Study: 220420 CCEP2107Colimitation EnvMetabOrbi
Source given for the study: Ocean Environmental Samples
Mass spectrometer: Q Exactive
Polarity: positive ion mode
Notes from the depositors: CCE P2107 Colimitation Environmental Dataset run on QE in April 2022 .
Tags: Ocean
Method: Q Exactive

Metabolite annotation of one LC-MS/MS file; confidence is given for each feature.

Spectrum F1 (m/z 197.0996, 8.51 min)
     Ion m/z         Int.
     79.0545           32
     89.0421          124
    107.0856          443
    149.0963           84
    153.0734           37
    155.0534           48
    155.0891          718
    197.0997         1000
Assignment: The ion is C11H17OS+.
Peak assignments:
- 197.0997 precursor
- 155.0891 C9H15S+
- 155.0534 C8H11OS+
- 153.0734 C9H13S+
- 149.0963 C10H13O+
- 107.0856 C8H11+
- 89.0421 C4H9S+
- 79.0545 C6H7+

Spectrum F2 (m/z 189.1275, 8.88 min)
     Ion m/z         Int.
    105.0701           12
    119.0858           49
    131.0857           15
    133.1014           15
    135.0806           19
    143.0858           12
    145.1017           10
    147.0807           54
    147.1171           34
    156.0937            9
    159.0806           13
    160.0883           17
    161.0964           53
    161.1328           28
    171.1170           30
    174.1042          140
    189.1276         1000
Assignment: The ion is C13H17O+.
Peak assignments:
- 189.1276 precursor
- 174.1042 C12H14O+•
- 171.1170 C13H15+
- 161.1328 C12H17+
- 161.0964 C11H13O+
- 160.0883 C11H12O+•
- 159.0806 C11H11O+
- 147.1171 C11H15+
- 147.0807 C10H11O+
- 143.0858 C11H11+
- 135.0806 C9H11O+
- 131.0857 C10H11+
- 119.0858 C9H11+
- 105.0701 C8H9+

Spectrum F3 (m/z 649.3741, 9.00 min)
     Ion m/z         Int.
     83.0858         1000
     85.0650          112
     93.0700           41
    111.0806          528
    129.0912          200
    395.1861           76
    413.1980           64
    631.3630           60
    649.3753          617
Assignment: C39H53O8+ fits the precursor and fragments; [M+H]+ of C39H52O8. Structure not assigned.
Peak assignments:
- 649.3753 precursor
- 631.3630 C39H51O7+
- 395.1861 C24H27O5+
- 129.0912 C7H13O2+
- 111.0806 C7H11O+
- 93.0700 C7H9+
- 85.0650 C5H9O+
- 83.0858 C6H11+

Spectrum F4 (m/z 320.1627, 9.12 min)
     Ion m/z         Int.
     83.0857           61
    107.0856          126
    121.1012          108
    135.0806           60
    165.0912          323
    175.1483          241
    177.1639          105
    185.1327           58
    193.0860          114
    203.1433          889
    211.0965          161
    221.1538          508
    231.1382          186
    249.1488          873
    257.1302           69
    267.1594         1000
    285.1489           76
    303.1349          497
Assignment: The ion is C15H27ClNO4+.
Peak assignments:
- 257.1302 C14H22ClO2+
- 221.1538 C14H21O2+
- 203.1433 C14H19O+
- 185.1327 C14H17+
- 177.1639 C13H21+
- 175.1483 C13H19+
- 165.0912 C10H13O2+
- 135.0806 C9H11O+
- 121.1012 C9H13+
- 107.0856 C8H11+
- 83.0857 C6H11+

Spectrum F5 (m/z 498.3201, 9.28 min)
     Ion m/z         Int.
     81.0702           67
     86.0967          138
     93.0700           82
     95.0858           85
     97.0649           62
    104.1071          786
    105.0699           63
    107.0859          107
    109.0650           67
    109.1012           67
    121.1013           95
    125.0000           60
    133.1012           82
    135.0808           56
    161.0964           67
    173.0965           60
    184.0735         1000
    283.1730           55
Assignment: C23H49NO8P+; most likely C23H48NO8P as [M+H]+. No structure assigned. Class: Glycerophospholipids.
Peak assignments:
- 184.0735 C5H15NO4P+
- 173.0965 C12H13O+
- 161.0964 C11H13O+
- 135.0808 C9H11O+
- 125.0000 C2H6O4P+
- 121.1013 C9H13+
- 109.1012 C8H13+
- 109.0650 C7H9O+
- 107.0859 C8H11+
- 105.0699 C8H9+
- 104.1071 C5H14NO+
- 97.0649 C6H9O+
- 95.0858 C7H11+
- 93.0700 C7H9+
- 86.0967 C5H12N+
- 81.0702 C6H9+

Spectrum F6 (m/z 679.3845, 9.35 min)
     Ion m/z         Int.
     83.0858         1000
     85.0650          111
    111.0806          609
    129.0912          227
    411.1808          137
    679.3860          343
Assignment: Best ion formula, uncertain: C40H55O9+.
Peak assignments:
- 679.3860 precursor
- 411.1808 C24H27O6+
- 129.0912 C7H13O2+
- 111.0806 C7H11O+
- 85.0650 C5H9O+
- 83.0858 C6H11+

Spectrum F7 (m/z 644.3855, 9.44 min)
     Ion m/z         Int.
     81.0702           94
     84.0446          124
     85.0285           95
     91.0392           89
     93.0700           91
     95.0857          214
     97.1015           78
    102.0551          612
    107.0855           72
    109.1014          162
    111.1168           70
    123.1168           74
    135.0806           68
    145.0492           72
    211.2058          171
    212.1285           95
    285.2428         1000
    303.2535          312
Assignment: The ion is C29H58NO14+. Class: Glycerolipids.
Peak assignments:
- 303.2535 C17H35O4+
- 285.2428 C17H33O3+
- 212.1285 C11H18NO3+
- 211.2058 C14H27O+
- 145.0492 C6H9O4+
- 135.0806 C9H11O+
- 123.1168 C9H15+
- 111.1168 C8H15+
- 109.1014 C8H13+
- 107.0855 C8H11+
- 97.1015 C7H13+
- 95.0857 C7H11+
- 93.0700 C7H9+
- 91.0392 C3H7O3+
- 85.0285 C4H5O2+
- 81.0702 C6H9+

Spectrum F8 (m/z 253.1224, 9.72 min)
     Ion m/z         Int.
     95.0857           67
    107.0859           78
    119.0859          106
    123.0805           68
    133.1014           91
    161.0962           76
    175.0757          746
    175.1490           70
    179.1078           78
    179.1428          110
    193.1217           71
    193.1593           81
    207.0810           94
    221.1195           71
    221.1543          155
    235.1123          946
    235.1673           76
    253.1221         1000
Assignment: C17H17O2+; most likely C17H16O2 as [M+H]+. No structure assigned.
Peak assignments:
- 253.1221 precursor
- 235.1123 C17H15O+
- 207.0810 C15H11O+
- 175.0757 C11H11O2+
- 161.0962 C11H13O+
- 123.0805 C8H11O+
- 119.0859 C9H11+
- 107.0859 C8H11+
- 95.0857 C7H11+

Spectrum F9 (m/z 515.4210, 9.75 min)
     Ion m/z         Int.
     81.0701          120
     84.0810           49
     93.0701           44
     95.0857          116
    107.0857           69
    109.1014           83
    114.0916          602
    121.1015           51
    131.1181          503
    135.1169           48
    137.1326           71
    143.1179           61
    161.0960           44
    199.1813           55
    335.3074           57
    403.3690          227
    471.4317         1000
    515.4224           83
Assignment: C32H55N2O3+; most likely C32H54N2O3 as [M+H]+. No structure assigned. Class: Prenol lipids.
Peak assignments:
- 515.4224 precursor
- 471.4317 C31H55N2O+
- 403.3690 C26H47N2O+
- 199.1813 C11H23N2O+
- 161.0960 C11H13O+
- 143.1179 C7H15N2O+
- 137.1326 C10H17+
- 135.1169 C10H15+
- 131.1181 C6H15N2O+
- 121.1015 C9H13+
- 114.0916 C6H12NO+
- 109.1014 C8H13+
- 107.0857 C8H11+
- 95.0857 C7H11+
- 93.0701 C7H9+
- 84.0810 C5H10N+
- 81.0701 C6H9+

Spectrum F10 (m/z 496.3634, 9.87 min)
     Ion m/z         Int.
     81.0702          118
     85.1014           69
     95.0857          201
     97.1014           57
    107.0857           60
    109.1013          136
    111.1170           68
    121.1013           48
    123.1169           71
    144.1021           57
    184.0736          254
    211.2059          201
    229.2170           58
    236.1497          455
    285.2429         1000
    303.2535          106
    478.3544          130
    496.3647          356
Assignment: Lipid: LDGTS 18:3 (C28H49NO6, [M+H]+).
Peak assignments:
- 496.3647 precursor
- 478.3544 C28H48NO5+
- 303.2535 C17H35O4+
- 285.2429 C17H33O3+
- 236.1497 C10H22NO5+
- 229.2170 C14H29O2+
- 211.2059 C14H27O+
- 144.1021 C7H14NO2+
- 123.1169 C9H15+
- 121.1013 C9H13+
- 111.1170 C8H15+
- 109.1013 C8H13+
- 107.0857 C8H11+
- 97.1014 C7H13+
- 95.0857 C7H11+
- 85.1014 C6H13+
- 81.0702 C6H9+

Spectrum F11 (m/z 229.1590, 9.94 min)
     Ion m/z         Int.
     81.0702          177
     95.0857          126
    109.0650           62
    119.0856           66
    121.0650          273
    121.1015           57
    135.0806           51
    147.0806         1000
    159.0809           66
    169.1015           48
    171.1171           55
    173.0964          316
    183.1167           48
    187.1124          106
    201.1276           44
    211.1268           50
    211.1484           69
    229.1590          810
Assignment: The ion is C16H21O+.
Peak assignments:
- 229.1590 precursor
- 211.1484 C16H19+
- 201.1276 C14H17O+
- 187.1124 C13H15O+
- 183.1167 C14H15+
- 173.0964 C12H13O+
- 171.1171 C13H15+
- 169.1015 C13H13+
- 159.0809 C11H11O+
- 147.0806 C10H11O+
- 135.0806 C9H11O+
- 121.1015 C9H13+
- 121.0650 C8H9O+
- 119.0856 C9H11+
- 109.0650 C7H9O+
- 95.0857 C7H11+
- 81.0702 C6H9+

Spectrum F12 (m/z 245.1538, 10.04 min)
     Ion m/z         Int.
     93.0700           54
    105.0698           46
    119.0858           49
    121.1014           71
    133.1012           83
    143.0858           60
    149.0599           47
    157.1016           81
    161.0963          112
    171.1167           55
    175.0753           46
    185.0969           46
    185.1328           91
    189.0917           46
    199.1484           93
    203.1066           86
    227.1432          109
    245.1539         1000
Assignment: The ion is C16H21O2+.
Peak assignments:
- 245.1539 precursor
- 227.1432 C16H19O+
- 203.1066 C13H15O2+
- 199.1484 C15H19+
- 189.0917 C12H13O2+
- 185.1328 C14H17+
- 185.0969 C13H13O+
- 175.0753 C11H11O2+
- 171.1167 C13H15+
- 161.0963 C11H13O+
- 157.1016 C12H13+
- 149.0599 C9H9O2+
- 143.0858 C11H11+
- 121.1014 C9H13+
- 119.0858 C9H11+
- 105.0698 C8H9+
- 93.0700 C7H9+

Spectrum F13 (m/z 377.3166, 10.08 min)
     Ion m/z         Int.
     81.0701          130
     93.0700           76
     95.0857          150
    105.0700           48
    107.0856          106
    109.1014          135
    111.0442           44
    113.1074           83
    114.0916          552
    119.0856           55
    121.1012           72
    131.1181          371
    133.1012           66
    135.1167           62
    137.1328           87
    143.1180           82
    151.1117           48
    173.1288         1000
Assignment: C23H41N2O2+; most likely C23H40N2O2 as [M+H]+. No structure assigned. Class: Prenol lipids.
Peak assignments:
- 173.1288 C8H17N2O2+
- 151.1117 C10H15O+
- 143.1180 C7H15N2O+
- 137.1328 C10H17+
- 135.1167 C10H15+
- 131.1181 C6H15N2O+
- 121.1012 C9H13+
- 119.0856 C9H11+
- 114.0916 C6H12NO+
- 113.1074 C6H13N2+
- 111.0442 C6H7O2+
- 109.1014 C8H13+
- 107.0856 C8H11+
- 105.0700 C8H9+
- 95.0857 C7H11+
- 93.0700 C7H9+
- 81.0701 C6H9+

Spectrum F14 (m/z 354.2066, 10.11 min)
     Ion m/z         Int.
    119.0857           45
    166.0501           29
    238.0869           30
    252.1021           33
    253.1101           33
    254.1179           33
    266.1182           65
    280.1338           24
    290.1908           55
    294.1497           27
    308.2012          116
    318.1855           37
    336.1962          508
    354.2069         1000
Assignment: The ion is C22H28NO3+.
Peak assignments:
- 354.2069 precursor
- 336.1962 C22H26NO2+
- 318.1855 C22H24NO+
- 308.2012 C21H26NO+
- 294.1497 C19H20NO2+
- 290.1908 C21H24N+
- 280.1338 C18H18NO2+
- 266.1182 C17H16NO2+
- 254.1179 C16H16NO2+
- 252.1021 C16H14NO2+
- 238.0869 C15H12NO2+
- 166.0501 C8H8NO3+
- 119.0857 C9H11+

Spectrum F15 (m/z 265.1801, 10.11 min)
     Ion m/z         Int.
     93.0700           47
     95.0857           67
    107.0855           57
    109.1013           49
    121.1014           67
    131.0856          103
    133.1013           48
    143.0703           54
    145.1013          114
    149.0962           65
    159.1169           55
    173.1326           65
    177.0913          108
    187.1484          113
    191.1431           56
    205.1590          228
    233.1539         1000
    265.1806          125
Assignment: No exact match. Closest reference: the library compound, COC(=O)C1=CC(O)C23OOC1CC2(C)CCC3C(C)C ([M+H-2H2O]+ 261.1485), shifted by +4.0313 (+H4). 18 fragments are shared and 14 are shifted. That gives C16H25O3+. The formula is firmer than the structure.
Peak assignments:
- 265.1806 precursor
- 233.1539 C15H21O2+
- 205.1590 C14H21O+
- 191.1431 C13H19O+
- 187.1484 C14H19+
- 177.0913 C11H13O2+
- 173.1326 C13H17+
- 159.1169 C12H15+
- 149.0962 C10H13O+
- 131.0856 C10H11+
- 121.1014 C9H13+
- 109.1013 C8H13+
- 107.0855 C8H11+
- 95.0857 C7H11+
- 93.0700 C7H9+

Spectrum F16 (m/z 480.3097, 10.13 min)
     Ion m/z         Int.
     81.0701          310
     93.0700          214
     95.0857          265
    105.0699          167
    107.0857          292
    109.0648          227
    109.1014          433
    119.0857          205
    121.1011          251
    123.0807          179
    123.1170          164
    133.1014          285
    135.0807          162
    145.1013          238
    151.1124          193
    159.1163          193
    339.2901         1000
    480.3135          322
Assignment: Lipid: LPE 18:1 (C23H46NO7P, [M+H]+).
Peak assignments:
- 480.3135 precursor
- 339.2901 C21H39O3+
- 159.1163 C12H15+
- 151.1124 C10H15O+
- 135.0807 C9H11O+
- 123.1170 C9H15+
- 123.0807 C8H11O+
- 121.1011 C9H13+
- 119.0857 C9H11+
- 109.1014 C8H13+
- 109.0648 C7H9O+
- 107.0857 C8H11+
- 105.0699 C8H9+
- 95.0857 C7H11+
- 93.0700 C7H9+
- 81.0701 C6H9+

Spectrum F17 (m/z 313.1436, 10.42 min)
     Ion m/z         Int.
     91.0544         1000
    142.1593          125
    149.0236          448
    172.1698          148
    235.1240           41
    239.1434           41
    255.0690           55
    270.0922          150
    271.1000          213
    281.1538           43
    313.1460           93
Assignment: C19H21O4+; most likely C19H20O4 as [M+H]+. No structure assigned. Class: Benzene and substituted derivatives.
Structure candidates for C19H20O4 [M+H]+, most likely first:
- Benzyl butyl phthalate, CCCCOC(=O)c1ccccc1C(=O)OCc1ccccc1, p=0.24
- Neopentyl glycol dibenzoate, CC(C)(COC(=O)c1ccccc1)COC(=O)c1ccccc1, p=0.10
- not listed, p=0.66
Peak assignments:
- 313.1460 precursor
- 239.1434 C17H19O+
- 149.0236 C8H5O3+
- 91.0544 C7H7+

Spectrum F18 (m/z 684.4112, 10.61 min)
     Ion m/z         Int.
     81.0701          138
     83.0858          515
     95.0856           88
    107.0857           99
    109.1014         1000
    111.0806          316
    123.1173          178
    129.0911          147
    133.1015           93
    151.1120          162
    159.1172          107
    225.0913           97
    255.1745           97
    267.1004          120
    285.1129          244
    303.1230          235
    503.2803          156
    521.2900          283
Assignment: C39H58NO9+; most likely C39H54O9 as [M+NH4]+. No structure assigned.
Peak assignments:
- 521.2900 C32H41O6+
- 303.1230 C17H19O5+
- 285.1129 C17H17O4+
- 255.1745 C18H23O+
- 225.0913 C15H13O2+
- 159.1172 C12H15+
- 151.1120 C10H15O+
- 129.0911 C7H13O2+
- 123.1173 C9H15+
- 111.0806 C7H11O+
- 109.1014 C8H13+
- 107.0857 C8H11+
- 95.0856 C7H11+
- 83.0858 C6H11+
- 81.0701 C6H9+

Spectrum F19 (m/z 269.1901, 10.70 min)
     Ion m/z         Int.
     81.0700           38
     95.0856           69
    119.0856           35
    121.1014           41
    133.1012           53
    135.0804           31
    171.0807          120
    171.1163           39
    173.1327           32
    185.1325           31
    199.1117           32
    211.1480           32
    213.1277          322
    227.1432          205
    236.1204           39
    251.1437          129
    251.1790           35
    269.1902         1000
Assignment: The ion is C19H25O+.
Peak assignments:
- 269.1902 precursor
- 251.1790 C19H23+
- 227.1432 C16H19O+
- 213.1277 C15H17O+
- 211.1480 C16H19+
- 199.1117 C14H15O+
- 185.1325 C14H17+
- 173.1327 C13H17+
- 171.1163 C13H15+
- 171.0807 C12H11O+
- 135.0804 C9H11O+
- 121.1014 C9H13+
- 119.0856 C9H11+
- 95.0856 C7H11+
- 81.0700 C6H9+

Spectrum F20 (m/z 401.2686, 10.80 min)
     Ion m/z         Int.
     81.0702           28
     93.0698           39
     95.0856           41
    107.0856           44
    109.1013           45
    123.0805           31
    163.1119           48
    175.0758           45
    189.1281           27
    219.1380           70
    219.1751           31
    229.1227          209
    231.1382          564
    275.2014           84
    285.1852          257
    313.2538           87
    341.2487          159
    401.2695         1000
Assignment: The ion is C25H37O4+.
Peak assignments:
- 401.2695 precursor
- 341.2487 C23H33O2+
- 313.2538 C22H33O+
- 285.1852 C19H25O2+
- 275.2014 C18H27O2+
- 231.1382 C15H19O2+
- 229.1227 C15H17O2+
- 219.1751 C15H23O+
- 219.1380 C14H19O2+
- 189.1281 C13H17O+
- 175.0758 C11H11O2+
- 163.1119 C11H15O+
- 123.0805 C8H11O+
- 109.1013 C8H13+
- 107.0856 C8H11+
- 95.0856 C7H11+
- 93.0698 C7H9+
- 81.0702 C6H9+

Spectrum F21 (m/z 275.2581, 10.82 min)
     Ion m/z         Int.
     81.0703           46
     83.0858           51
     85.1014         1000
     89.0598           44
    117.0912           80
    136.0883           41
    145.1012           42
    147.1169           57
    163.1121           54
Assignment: C16H35O3+; most likely C16H34O3 as [M+H]+. No structure assigned. Class: Organooxygen compounds.
Peak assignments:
- 117.0912 C6H13O2+
- 85.1014 C6H13+
- 83.0858 C6H11+
- 81.0703 C6H9+

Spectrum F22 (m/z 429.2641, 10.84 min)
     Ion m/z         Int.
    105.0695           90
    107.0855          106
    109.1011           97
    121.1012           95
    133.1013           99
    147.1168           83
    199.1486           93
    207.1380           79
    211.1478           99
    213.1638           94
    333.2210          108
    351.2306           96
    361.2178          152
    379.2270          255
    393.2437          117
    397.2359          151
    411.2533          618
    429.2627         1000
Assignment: The ion is C26H37O5+.
Peak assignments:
- 429.2627 precursor
- 411.2533 C26H35O4+
- 393.2437 C26H33O3+
- 379.2270 C25H31O3+
- 333.2210 C24H29O+
- 213.1638 C16H21+
- 211.1478 C16H19+
- 207.1380 C13H19O2+
- 199.1486 C15H19+
- 147.1168 C11H15+
- 121.1012 C9H13+
- 109.1011 C8H13+
- 107.0855 C8H11+
- 105.0695 C8H9+

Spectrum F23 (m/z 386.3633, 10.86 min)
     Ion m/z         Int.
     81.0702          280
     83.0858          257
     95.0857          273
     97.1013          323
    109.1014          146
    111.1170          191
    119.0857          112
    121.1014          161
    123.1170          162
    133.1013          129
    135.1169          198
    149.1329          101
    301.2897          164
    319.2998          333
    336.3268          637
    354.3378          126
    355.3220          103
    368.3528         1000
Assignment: C23H48NO3+; most likely C23H47NO3 as [M+H]+. No structure assigned. Class: Fatty Acyls.
Peak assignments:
- 368.3528 C23H46NO2+
- 355.3220 C22H43O3+
- 354.3378 C22H44NO2+
- 336.3268 C22H42NO+
- 319.2998 C22H39O+
- 301.2897 C22H37+
- 149.1329 C11H17+
- 135.1169 C10H15+
- 123.1170 C9H15+
- 121.1014 C9H13+
- 119.0857 C9H11+
- 111.1170 C8H15+
- 109.1014 C8H13+
- 97.1013 C7H13+
- 95.0857 C7H11+
- 83.0858 C6H11+
- 81.0702 C6H9+

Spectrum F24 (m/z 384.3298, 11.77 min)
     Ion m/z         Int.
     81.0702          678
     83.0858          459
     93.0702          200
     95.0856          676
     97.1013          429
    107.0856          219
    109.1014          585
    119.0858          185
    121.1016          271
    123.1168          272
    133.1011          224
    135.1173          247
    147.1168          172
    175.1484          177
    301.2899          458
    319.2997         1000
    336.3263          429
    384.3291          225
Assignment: C23H46NOS+; most likely C23H45NOS as [M+H]+. No structure assigned.
Peak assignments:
- 384.3291 precursor
- 336.3263 C22H42NO+
- 319.2997 C22H39O+
- 301.2899 C22H37+
- 175.1484 C13H19+
- 147.1168 C11H15+
- 135.1173 C10H15+
- 123.1168 C9H15+
- 121.1016 C9H13+
- 119.0858 C9H11+
- 109.1014 C8H13+
- 107.0856 C8H11+
- 97.1013 C7H13+
- 95.0856 C7H11+
- 93.0702 C7H9+
- 83.0858 C6H11+
- 81.0702 C6H9+

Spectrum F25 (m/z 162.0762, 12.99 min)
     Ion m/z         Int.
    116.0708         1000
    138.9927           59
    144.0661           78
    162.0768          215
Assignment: C6H12NO4+; most likely C6H11NO4 as [M+H]+. No structure assigned.
Peak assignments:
- 162.0768 precursor
- 144.0661 C6H10NO3+
- 116.0708 C5H10NO2+
